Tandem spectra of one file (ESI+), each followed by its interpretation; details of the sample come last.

MsmsSpectrum(id=1, precursor=158.1536, charge_state="1+", mass=[57.071, 70.030, 70.943, 71.050, 72.045, 73.040, 81.071, 84.961, 95.086, 96.963, 97.065, 99.044, 102.091, 111.081, 111.969, 113.060, 114.055, 130.981, 139.111, 141.001, 144.998, 158.155], rel=[0.03, 0.03, 0.03, 0.03, 0.97, 0.10, 0.02, 0.12, 0.05, 0.02, 0.04, 0.03, 0.18, 0.03, 0.05, 0.05, 0.47, 0.04, 0.02, 0.03, 0.06, 1.00], annotation=["", "", "", "", "C3H6NO+ (C6H14 lost)", "", "", "", "C7H11+ (C2H9NO lost)", "", "", "", "C5H12NO+ (C4H8 lost)", "", "", "", "", "", "", "", "", "precursor"])
Annotation: C9H20NO+; most likely C9H19NO as [M+H]+. No structure assigned. Retention 4.2 min. Collision energy 30.

MsmsSpectrum(id=2, precursor=102.1279, charge_state="1+", mass=[55.055, 56.050, 57.070, 58.066, 59.050, 60.045, 70.043, 70.943, 72.082, 74.097, 84.045, 85.029, 87.068, 102.129], rel=[0.02, 0.02, 0.02, 0.09, 0.01, 0.04, 0.03, 0.01, 0.02, 0.15, 0.01, 0.06, 0.01, 1.00], annotation=["C4H7+ (C2H9N lost)", "", "C4H9+ (C2H7N lost)", "C3H8N+ (C3H8 lost)", "", "", "", "", "C4H10N+ (C2H6 lost)", "C4H12N+ (C2H4 lost)", "", "", "", "precursor"])
Annotation: C6H16N+; most likely C6H15N as [M+H]+. No structure assigned. Retention 4.2 min. Collision energy 30.
Ranked candidates for C6H15N [M+H]+: 0.51 Triethylamine, CCN(CC)CC; 0.05 hexylamine, CCCCCCN; 0.44 none of these

MsmsSpectrum(id=3, precursor=95.0858, charge_state="1+", mass=[53.040, 55.055, 67.055, 95.086], rel=[0.16, 0.17, 0.70, 1.00], annotation=["", "C4H7+ (C3H4 lost)", "C5H7+ (C2H4 lost)", "precursor"])
Annotation: Composition C7H11+; not identified further. Retention 4.3 min. Collision energy 30.

MsmsSpectrum(id=4, precursor=116.0706, charge_state="1+", mass=[56.050, 58.066, 69.071, 70.066, 72.045, 72.995, 84.045, 84.960, 88.076, 98.062, 102.971, 116.071], rel=[0.10, 0.05, 0.05, 1.00, 0.83, 0.04, 0.18, 0.75, 0.77, 0.04, 0.08, 0.64], annotation=["C3H6N+ (C2H4O2 lost)", "C3H8N+ (C2H2O2 lost)", "", "C4H8N+ (CH2O2 lost)", "C3H6NO+ (C2H4O lost)", "", "C4H6NO+ (CH4O lost)", "", "C4H10NO+ (CO lost)", "", "", "precursor"])
Annotation: Composition C5H10NO2+; not identified further. Possibly formed in the source. Retention 4.3 min. Collision energy 30.

MsmsSpectrum(id=5, precursor=288.1949, charge_state="1+", mass=[57.071, 69.071, 76.030, 91.054, 93.078, 95.049, 107.049, 111.118, 119.085, 135.080, 137.139], rel=[0.04, 0.04, 0.04, 0.04, 0.04, 0.09, 0.29, 0.08, 1.00, 0.34, 0.03], annotation=["C4H9+", "", "", "C7H7+", "", "C6H7O+", "C7H7O+", "C8H15+", "C9H11+", "C9H11O+", ""])
Annotation: C18H26NO2+; most likely C18H22O2 as [M+NH4]+. No structure assigned. Likely class: Benzene and substituted derivatives. Retention 4.3 min. Collision energy 30.
Ranked candidates for C18H22O2 [M+NH4]+: 0.10 Dicumyl peroxide, CC(C)(OOC(C)(C)c1ccccc1)c1ccccc1; 0.90 none of these

MsmsSpectrum(id=6, precursor=100.1123, charge_state="1+", mass=[55.055, 56.050, 58.030, 59.050, 69.034, 71.050, 72.045, 82.066, 83.086], rel=[0.88, 0.34, 0.47, 0.10, 0.25, 0.12, 0.17, 0.17, 1.00], annotation=["C4H7+ (C2H7N lost)", "C3H6N+ (C3H8 lost)", "", "", "", "", "", "", "C6H11+ (NH3 lost)"])
Annotation: Composition C6H14N+; not identified further. Retention 4.3 min. Collision energy 30.

MsmsSpectrum(id=7, precursor=434.1217, charge_state="1+", mass=[57.071, 71.086, 76.022, 84.045, 85.102, 127.039, 130.050, 144.012, 149.023, 162.022, 170.027, 179.049, 180.051, 184.044, 215.049, 231.045, 233.060, 245.058, 287.073, 291.063, 308.091, 359.090], rel=[0.11, 0.20, 0.41, 0.03, 0.15, 0.36, 0.07, 0.06, 0.15, 0.58, 0.02, 1.00, 0.03, 0.04, 0.02, 0.03, 0.36, 0.04, 0.03, 0.03, 0.10, 0.02], annotation=["C4H9+", "C5H11+", "C2H6NS+", "", "C6H13+", "C6H7O3+", "C5H8NO3+", "C5H6NO2S+", "C8H5O3+", "", "", "", "", "", "", "", "", "", "", "", "", ""])
Annotation: C16H24N3O9S+; most likely C16H23N3O9S as [M+H]+. No structure assigned. Likely class: Carboxylic acids and derivatives. Retention 4.4 min. Collision energy 30.

MsmsSpectrum(id=8, precursor=283.2622, charge_state="1+", mass=[57.071, 59.032, 61.011, 69.071, 71.086, 75.027, 77.042, 81.071, 83.086, 85.102, 91.058, 93.037, 95.086, 97.102, 107.086, 109.101, 117.074, 121.101, 135.118, 149.132, 265.252, 283.264], rel=[1.00, 0.41, 0.35, 0.40, 0.72, 0.42, 0.40, 0.39, 0.41, 0.44, 0.37, 0.23, 0.49, 0.31, 0.19, 0.31, 0.30, 0.19, 0.23, 0.27, 0.21, 0.44], annotation=["C4H9+", "", "", "C5H9+", "C5H11+", "", "", "C6H9+", "C6H11+", "C6H13+", "", "", "C7H11+", "C7H13+", "C8H11+", "C8H13+", "", "C9H13+", "C10H15+", "C11H17+", "", "precursor"])
Annotation: Composition C18H35O2+; not identified further. Retention 4.4 min. Collision energy 30.
Ranked candidates for C18H36O3 [M+H-H2O]+: 0.14 9-hydroxy-octadecanoate, CCCCCCCCCC(O)CCCCCCCC(=O)O; 0.86 none of these

MsmsSpectrum(id=9, precursor=232.1535, charge_state="1+", mass=[58.066, 60.082, 76.040, 84.045, 85.029, 114.038, 130.033, 140.017, 140.999, 144.102, 158.027, 169.063, 173.081, 174.129, 189.139, 214.181, 215.049], rel=[0.03, 0.16, 0.03, 0.05, 1.00, 0.06, 0.18, 0.02, 0.03, 0.03, 0.03, 0.08, 0.28, 0.09, 0.19, 0.03, 0.04], annotation=["", "C3H10N+", "", "C4H6NO+", "C4H5O2+", "", "", "", "", "", "", "", "C8H13O4+ (C3H9N lost)", "", "", "", ""])
Annotation: Lipid: CAR 4:0 (C11H21NO4, [M+H]+). Retention 4.5 min. Collision energy 30.

MsmsSpectrum(id=10, precursor=288.1949, charge_state="1+", mass=[57.071, 69.071, 70.015, 91.054, 95.050, 97.874, 107.049, 111.117, 119.085, 120.089, 135.081, 226.895], rel=[0.04, 0.08, 0.03, 0.06, 0.06, 0.03, 0.19, 0.07, 1.00, 0.04, 0.29, 0.04], annotation=["C4H9+", "C5H9+", "", "C7H7+", "C6H7O+", "", "C7H7O+", "C8H15+", "C9H11+", "", "C9H11O+", ""])
Annotation: Composition C18H26NO2+; not identified further. Likely class: Benzene and substituted derivatives. Retention 4.6 min. Collision energy 30.

MsmsSpectrum(id=11, precursor=95.0858, charge_state="1+", mass=[53.040, 55.055, 65.039, 67.055, 68.050, 95.086], rel=[0.21, 0.32, 0.11, 0.74, 0.11, 1.00], annotation=["", "C4H7+ (C3H4 lost)", "C5H5+ (C2H6 lost)", "C5H7+ (C2H4 lost)", "", "precursor"])
Annotation: Composition C7H11+; not identified further. Retention 4.6 min. Collision energy 30.

MsmsSpectrum(id=12, precursor=102.1279, charge_state="1+", mass=[55.055, 56.050, 57.071, 58.066, 59.050, 60.045, 72.082, 74.097, 84.045, 85.029, 87.068, 102.129], rel=[0.02, 0.02, 0.02, 0.09, 0.01, 0.03, 0.02, 0.13, 0.01, 0.05, 0.02, 1.00], annotation=["C4H7+ (C2H9N lost)", "", "C4H9+ (C2H7N lost)", "C3H8N+ (C3H8 lost)", "", "", "C4H10N+ (C2H6 lost)", "C4H12N+ (C2H4 lost)", "", "", "", "precursor"])
Annotation: C6H16N+; most likely C6H15N as [M+H]+. No structure assigned. Retention 4.6 min. Collision energy 30.
Ranked candidates for C6H15N [M+H]+: 0.52 Triethylamine, CCN(CC)CC; 0.05 hexylamine, CCCCCCN; 0.43 none of these

MsmsSpectrum(id=13, precursor=220.1174, charge_state="1+", mass=[57.071, 69.071, 72.045, 85.065, 87.081, 90.056, 95.049, 98.024, 103.076, 113.060, 116.034, 124.076, 137.107, 142.087, 166.087, 174.112, 184.096, 202.108, 203.109, 220.117], rel=[0.02, 0.03, 0.06, 0.05, 0.02, 1.00, 0.03, 0.04, 0.09, 0.02, 0.15, 0.06, 0.02, 0.05, 0.03, 0.03, 0.27, 0.41, 0.02, 0.34], annotation=["C4H9+", "C5H9+", "C3H6NO+", "C5H9O+", "C5H11O+", "C3H8NO2+", "C6H7O+", "C4H4NO2+", "C5H11O2+ from *C(O)C(C)(C)CO", "C6H9O2+", "C4H6NO3+ from *C(=O)NCCC(=O)O", "C7H10NO+ (C2H8O4 lost)", "", "C7H12NO2+ (C2H6O3 lost)", "C9H12NO2+ (3 H2O lost)", "C8H16NO3+ (CH2O2 lost)", "", "C9H16NO4+ (H2O lost)", "", "precursor"])
Annotation: [M+H]+, C9H17NO5, N(CCC(=O)O)C(=O)C(O)C(C)(C)CO, pantothenic acid [level 2]. Retention 4.6 min. Collision energy 30.

MsmsSpectrum(id=14, precursor=247.1281, charge_state="1+", mass=[69.071, 76.022, 84.045, 86.097, 88.040, 98.061, 112.112, 130.050, 132.102, 141.103, 156.102, 158.117, 162.022, 164.072, 166.087, 179.049, 183.112, 184.096, 187.108, 201.123, 212.091, 229.118], rel=[0.05, 0.08, 0.20, 0.64, 0.50, 0.05, 0.18, 0.07, 1.00, 0.27, 0.05, 0.25, 0.08, 0.05, 0.38, 0.07, 0.12, 0.06, 0.31, 0.71, 0.31, 0.05], annotation=["C5H9+", "", "C4H6NO+", "C5H12N+", "C3H6NO2+", "C5H8NO+", "C7H14N+", "C5H8NO3+", "C6H14NO2+", "C7H13N2O+", "C8H14NO2+ (C2H5NO3 lost)", "C8H16NO2+ (C2H3NO3 lost)", "", "C9H10NO2+ (CH9NO3 lost)", "C9H12NO2+ (CH7NO3 lost)", "", "", "", "C8H15N2O3+ (C2H4O2 lost)", "", "", ""])
Annotation: C10H19N2O5+; most likely C10H18N2O5 as [M+H]+. No structure assigned. Likely class: Carboxylic acids and derivatives. Retention 4.6 min. Collision energy 30.
Ranked candidates for C10H18N2O5 [M+H]+: 0.09 Asp-Ile, CCC(C)C(NC(=O)C(N)CC(=O)O)C(=O)O; 0.04 aspartylleucine, CC(C)CC(NC(=O)C(N)CC(=O)O)C(=O)O; 0.87 none of these

MsmsSpectrum(id=15, precursor=283.2625, charge_state="1+", mass=[57.071, 59.032, 61.011, 69.071, 71.086, 75.027, 77.042, 79.022, 81.071, 83.086, 85.102, 89.061, 91.058, 93.038, 95.086, 97.102, 107.086, 109.101, 121.101, 135.118, 255.883, 283.264], rel=[1.00, 0.28, 0.40, 0.56, 0.89, 0.44, 0.35, 0.26, 0.57, 0.58, 0.53, 0.26, 0.42, 0.33, 0.58, 0.42, 0.33, 0.38, 0.24, 0.31, 0.24, 0.50], annotation=["C4H9+", "", "", "C5H9+", "C5H11+", "", "", "", "C6H9+", "C6H11+", "C6H13+", "", "", "", "C7H11+", "C7H13+", "C8H11+", "C8H13+", "C9H13+", "C10H15+", "", "precursor"])
Annotation: Composition C18H35O2+; not identified further. Likely class: Fatty Acyls. Retention 4.6 min. Collision energy 30.

MsmsSpectrum(id=16, precursor=152.1278, charge_state="1+", mass=[57.035, 59.050, 84.960, 88.954, 91.055, 93.071, 95.017, 102.971, 104.964, 105.964, 106.964, 107.086, 111.023, 117.092, 124.075, 135.101, 139.020], rel=[0.03, 1.00, 0.21, 0.03, 0.02, 0.02, 0.02, 0.02, 0.04, 0.05, 0.08, 0.03, 0.04, 0.11, 0.04, 0.05, 0.02], annotation=["", "C3H7O+ (C3H11NO2 lost)", "", "", "", "", "", "", "", "", "", "", "", "C6H13O2+ (H2O + NH3 lost)", "", "", ""])
Annotation: Composition C6H18NO3+; not identified further. This ion alone may not settle the call. Retention 4.6 min. Collision energy 30.

MsmsSpectrum(id=17, precursor=449.2231, charge_state="1+", mass=[55.934, 57.071, 70.885, 84.045, 87.056, 110.889, 126.055, 132.102, 138.055, 166.087, 168.066, 183.114, 186.076, 187.108, 200.139, 204.087, 212.091, 228.135, 229.118, 230.125, 244.844, 246.146], rel=[0.02, 0.03, 0.04, 0.13, 0.08, 0.03, 1.00, 0.03, 0.06, 0.04, 0.03, 0.04, 0.05, 0.19, 0.16, 0.19, 0.28, 0.03, 0.34, 0.03, 0.03, 0.18], annotation=["", "", "", "C4H6NO+", "C3H7N2O+", "", "C6H8NO2+", "", "", "", "", "C9H15N2O2+", "", "C8H15N2O3+", "", "C8H14NO5+", "C8H12N4O3+•", "", "C10H17N2O4+", "", "", "C10H20N3O4+"])
Annotation: C18H33N4O9+; most likely C18H32N4O9 as [M+H]+. No structure assigned. Retention 4.7 min. Collision energy 30.
Ranked candidates for C18H32N4O9 [M+H]+: 0.10 CC(=O)NC1C(NC(=O)CC(N)C(=O)NC(CC(C)C)C(=O)O)OC(CO)C(O)C1O (in silico); 0.03 CCC(C)C(NC(=O)C(N)CC(=O)NC1OC(CO)C(O)C(O)C1NC(C)=O)C(=O)O (in silico); 0.87 none of these

MsmsSpectrum(id=18, precursor=199.1799, charge_state="1+", mass=[55.055, 58.066, 69.071, 71.050, 72.045, 74.097, 81.071, 83.086, 95.086, 97.065, 100.076, 106.964, 111.117, 121.101, 134.958, 139.076, 140.144, 141.147, 152.970, 163.148, 182.155, 199.181], rel=[0.07, 0.37, 0.31, 0.09, 0.09, 1.00, 0.11, 0.11, 0.05, 0.07, 0.36, 0.11, 0.23, 0.09, 0.06, 0.05, 0.33, 0.05, 0.12, 0.10, 0.07, 0.54], annotation=["C4H7+", "C3H8N+", "C5H9+", "C4H7O+", "C3H6NO+", "C4H12N+", "C6H9+", "C6H11+", "C7H11+", "C6H9O+", "C5H10NO+ (C6H13N lost)", "", "C8H15+ (C3H8N2O lost)", "C9H13+ (C2H10N2O lost)", "", "", "C9H18N+ (C2H5NO lost)", "", "", "", "C11H20NO+ (NH3 lost)", "precursor"])
Annotation: Tentative composition C11H23N2O+. Retention 4.7 min. Collision energy 30.

MsmsSpectrum(id=19, precursor=102.0915, charge_state="1+", mass=[55.055, 56.050, 57.071, 58.066, 59.050, 60.045, 72.082, 74.097, 84.045, 85.029, 87.068], rel=[0.14, 0.12, 0.10, 0.56, 0.04, 0.20, 0.16, 1.00, 0.06, 0.29, 0.08], annotation=["C4H7+ (CH5NO lost)", "C3H6N+ (C2H6O lost)", "C4H9+ (CH3NO lost)", "C3H8N+ (C2H4O lost)", "C3H7O+ (C2H5N lost)", "C2H6NO+ (C3H6 lost)", "C4H10N+ (CH2O lost)", "C4H12N+ (CO lost)", "", "", ""])
Annotation: Composition C5H12NO+; not identified further. Retention 4.7 min. Collision energy 30.

MsmsSpectrum(id=20, precursor=288.1952, charge_state="1+", mass=[70.066, 72.081, 86.097, 89.941, 95.049, 107.049, 111.117, 119.086, 120.090, 129.961, 135.080, 185.164, 243.149, 253.880, 264.875], rel=[0.05, 0.04, 0.04, 0.03, 0.08, 0.16, 0.07, 1.00, 0.06, 0.03, 0.26, 0.08, 0.04, 0.04, 0.04], annotation=["", "", "", "", "C6H7O+", "C7H7O+", "C8H15+", "C9H11+", "", "", "C9H11O+", "", "", "", ""])
Annotation: C18H26NO2+; most likely C18H22O2 as [M+NH4]+. No structure assigned. Likely class: Benzene and substituted derivatives. Retention 4.7 min. Collision energy 30.
Ranked candidates for C18H22O2 [M+NH4]+: 0.10 Dicumyl peroxide, CC(C)(OOC(C)(C)c1ccccc1)c1ccccc1; 0.90 none of these

MsmsSpectrum(id=21, precursor=158.1536, charge_state="1+", mass=[57.071, 69.071, 70.030, 71.050, 72.045, 73.040, 81.071, 84.961, 93.071, 95.086, 97.065, 102.091, 111.080, 111.968, 112.076, 113.060, 114.055, 130.981, 139.076, 141.001, 144.997, 158.155], rel=[0.03, 0.03, 0.04, 0.03, 0.92, 0.23, 0.04, 0.16, 0.02, 0.05, 0.05, 0.18, 0.03, 0.03, 0.02, 0.04, 0.39, 0.03, 0.03, 0.03, 0.05, 1.00], annotation=["", "", "", "", "C3H6NO+ (C6H14 lost)", "", "", "", "", "C7H11+ (C2H9NO lost)", "", "C5H12NO+ (C4H8 lost)", "", "", "", "", "", "", "", "", "", "precursor"])
Annotation: C9H20NO+; most likely C9H19NO as [M+H]+. No structure assigned. Retention 4.7 min. Collision energy 30.

MsmsSpectrum(id=22, precursor=232.1537, charge_state="1+", mass=[57.071, 58.066, 60.082, 85.029, 86.097, 95.016, 142.122, 155.069, 158.027, 173.081, 174.127, 186.093, 187.123, 188.144, 189.137, 209.074, 215.091], rel=[0.10, 0.25, 0.12, 1.00, 0.15, 0.12, 0.10, 0.24, 0.12, 0.22, 0.32, 0.12, 0.15, 0.12, 1.00, 0.09, 0.12], annotation=["C4H9+", "C3H8N+", "C3H10N+", "C4H5O2+", "C5H12N+", "", "C8H16NO+ (C3H6O3 lost)", "", "", "C8H13O4+ (C3H9N lost)", "", "", "", "", "", "", ""])
Annotation: CAR 4:0, C11H21NO4, [M+H]+; acylcarnitine by its class-specific fragments. Retention 4.8 min. Collision energy 30.

MsmsSpectrum(id=23, precursor=220.1174, charge_state="1+", mass=[57.071, 58.066, 72.045, 85.065, 90.056, 97.065, 98.024, 103.076, 111.044, 115.075, 116.034, 124.076, 137.107, 141.001, 143.070, 161.097, 174.127, 176.145, 184.096, 185.081, 202.108, 206.890], rel=[0.05, 0.09, 0.13, 0.08, 1.00, 0.10, 0.06, 0.11, 0.06, 0.08, 0.15, 0.06, 0.11, 0.12, 0.06, 0.06, 0.05, 0.10, 0.26, 0.07, 0.38, 0.09], annotation=["C4H9+", "", "C3H6NO+", "C5H9O+", "C3H8NO2+", "", "C4H4NO2+", "C5H11O2+", "", "", "C4H6NO3+", "C7H10NO+ (C2H8O4 lost)", "", "", "", "", "", "", "", "", "C9H16NO4+ (H2O lost)", ""])
Annotation: Tentative: pantothenic acid (C9H17NO5, [M+H]+), CC(C)(CO)C(O)C(=O)NCCC(=O)O, or a close isomer. (Organooxygen compounds). Retention 4.8 min. Collision energy 30.

MsmsSpectrum(id=24, precursor=100.1123, charge_state="1+", mass=[55.055, 56.050, 58.030, 59.050, 69.034, 71.050, 72.045, 82.066, 83.086], rel=[0.93, 0.13, 0.77, 0.13, 0.50, 0.14, 0.19, 0.14, 1.00], annotation=["C4H7+ (C2H7N lost)", "C3H6N+ (C3H8 lost)", "", "", "", "", "", "", "C6H11+ (NH3 lost)"])
Annotation: Composition C6H14N+; not identified further. Retention 4.8 min. Collision energy 30.

MsmsSpectrum(id=25, precursor=194.0477, charge_state="1+", mass=[56.050, 58.066, 74.025, 75.027, 84.045, 84.960, 87.945, 89.060, 89.941, 102.055, 103.940, 107.951, 115.940, 121.950, 130.050, 132.959, 135.045, 147.966, 149.027, 166.053, 176.038, 176.142], rel=[0.05, 0.19, 0.18, 0.07, 0.21, 0.03, 0.05, 0.05, 0.08, 0.06, 0.11, 0.07, 0.03, 0.03, 1.00, 0.03, 0.18, 0.23, 0.04, 0.11, 0.04, 0.15], annotation=["C3H6N+", "C3H8N+", "C2H4NO2+", "", "C4H6NO+", "", "", "C4H9O2+", "", "C4H8NO2+ (C2H4O2S lost)", "", "", "", "", "C5H8NO3+ (CH4OS lost)", "", "", "", "", "", "", ""])
Annotation: C6H12NO4S+; most likely C6H11NO4S as [M+H]+. No structure assigned. Likely class: Carboxylic acids and derivatives. Retention 4.8 min. Collision energy 30.

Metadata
Organism: Homo sapiens
Instrument: Agilent 6545 QTOF
Sample metadata: genotype: control (empty vector); extract: 80% methanol; strain: MDA-MB-231; material: breast cancer cells; chromatography: Reversed phase; Agilent InfityLab Poroshell 120 SB-C18 (100 x 2.1mm, 2.7um)
Project: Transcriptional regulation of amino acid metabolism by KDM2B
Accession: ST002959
